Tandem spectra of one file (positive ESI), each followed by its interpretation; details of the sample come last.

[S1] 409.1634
[61.0401, 23] [86.0604, 7] [C4H8NO+] [100.0756, 14] [C5H10NO+] [113.0233, 5] [C5H5O3+] [120.0476, 13] [C4H10NOS+] [137.0960, 6] [C9H13O+] [155.1069, 10] [C9H15O2+] [163.0061, 26] [C5H7O4S+] [166.0500, 14] [C8H8NO3+] [169.1338, 10] [C9H17N2O+]
[172.0428, 6] [C7H10NO2S+] [184.0604, 15] [C8H10NO4+] [191.0372, 59] [C7H11O4S+] [208.0645, 7] [C7H14NO4S+] [232.0638, 5] [C9H14NO4S+] [243.0794, 7] [C10H15N2O3S+] [261.0904, 7] [C10H17N2O4S+] [279.1005, 100] [C10H19N2O5S+] [280.1038, 6] [391.1533, 39] [C16H27N2O7S+ (loss of H2O)]
Which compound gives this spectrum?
Ion C16H29N2O8S+, likely [M+H]+ of C16H28N2O8S; structure open. RT = 125 s

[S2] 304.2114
[60.0812, 14] [C3H10N+] [83.0857, 6] [C6H11+] [85.0285, 100] [C4H5O2+] [97.1012, 14] [C7H13+] [103.0390, 5] [C4H7O3+] [125.0961, 12] [C8H13O+] [143.1067, 14] [C8H15O2+] [144.1016, 4] [C7H14NO2+] [172.0427, 6] [203.0550, 13]
[227.1277, 8] [C12H19O4+ (loss of C3H11NO)] [285.1228, 4] [304.2114, 36] [C15H30NO5+ precursor]
What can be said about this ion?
CAR 8:0;O, C15H29NO5, [M+H]+; acylcarnitine by its class-specific fragments. RT = 126 s

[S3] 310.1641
[60.0812, 13] [C3H10N+] [85.0285, 100] [C4H5O2+] [121.0648, 6] [C8H9O+] [149.0598, 28] [C9H9O2+] [251.0914, 8] [C13H15O5+ (loss of C3H9N)] [310.1645, 43] [C16H24NO5+ precursor]
What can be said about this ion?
Ion formula C16H24NO5+; adduct and structure open. RT = 126 s

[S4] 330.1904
[60.0812, 16] [C3H10N+] [61.0402, 4] [70.0655, 3] [C4H8N+] [81.0702, 11] [C6H9+] [85.0285, 65] [C4H5O2+] [86.0965, 14] [C5H12N+] [91.0546, 4] [C7H7+] [93.0699, 3] [C7H9+] [95.0856, 13] [C7H11+] [99.0441, 10] [C5H7O2+]
[100.0474, 3] [109.0652, 3] [C7H9O+] [109.1015, 3] [C8H13+] [119.0855, 3] [C9H11+] [121.0652, 3] [C8H9O+] [123.0806, 25] [C8H11O+] [130.0865, 4] [C6H12NO2+] [141.0911, 23] [C8H13O2+] [144.1020, 5] [C7H14NO2+] [151.0760, 11] [C9H11O2+]
[155.1067, 3] [C9H15O2+] [168.1020, 3] [C9H14NO2+] [169.0860, 27] [C9H13O3+] [187.0968, 40] [C9H15O4+] [271.0261, 3] [271.1172, 10] [C13H19O6+ (loss of C3H9N)] [330.1906, 100] [C16H28NO6+ precursor]
What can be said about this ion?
Fragments are those of a acylcarnitine. Mass fits CAR 9:2;O2, C16H27NO6, as [M+H]+. RT = 126 s

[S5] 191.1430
[55.0547, 3] [C4H7+] [61.0401, 8] [69.0337, 11] [C4H5O+] [69.0702, 6] [C5H9+] [83.0493, 11] [C5H7O+] [91.0541, 5] [C7H7+] [93.0701, 4] [C7H9+ (loss of C6H10O)] [95.0856, 6] [C7H11+ (loss of C6H8O)] [105.0699, 9] [C8H9+ (loss of C5H10O)] [107.0491, 3] [C7H7O+ (loss of C6H12)]
[107.0855, 33] [C8H11+ (loss of C5H8O)] [113.0962, 3] [C7H13O+ (loss of C6H6)] [119.0857, 8] [C9H11+ (loss of C4H8O)] [121.0647, 3] [C8H9O+ (loss of C5H10)] [121.1013, 10] [C9H13+ (loss of C4H6O)] [124.9769, 3] [130.0499, 3] [131.0856, 27] [C10H11+ (loss of C3H8O)] [133.0648, 9] [C9H9O+ (loss of C4H10)] [133.1010, 10] [C10H13+ (loss of C3H6O)]
[135.0803, 11] [C9H11O+ (loss of C4H8)] [145.1012, 15] [C11H13+ (loss of C2H6O)] [146.0604, 4] [147.1169, 8] [C11H15+ (loss of C2H4O)] [148.9884, 4] [149.0962, 10] [C10H13O+ (loss of C3H6)] [149.1326, 5] [C11H17+ (loss of C2H2O)] [149.9725, 5] [150.9357, 3] [158.1090, 4] [C12H14+•]
[163.1116, 3] [C11H15O+ (loss of C2H4)] [167.9828, 4] [168.9462, 9] [173.0958, 5] [173.1327, 14] [C13H17+ (loss of H2O)] [191.1429, 100] [C13H19O+ precursor]
Annotation?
Ion formula C13H19O+; adduct and structure open. RT = 128 s

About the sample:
Organism: Homo sapiens
Mass spectrometer: Q Exactive
Sample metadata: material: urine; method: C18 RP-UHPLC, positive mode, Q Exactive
Project: IIN - Seed Urine Data
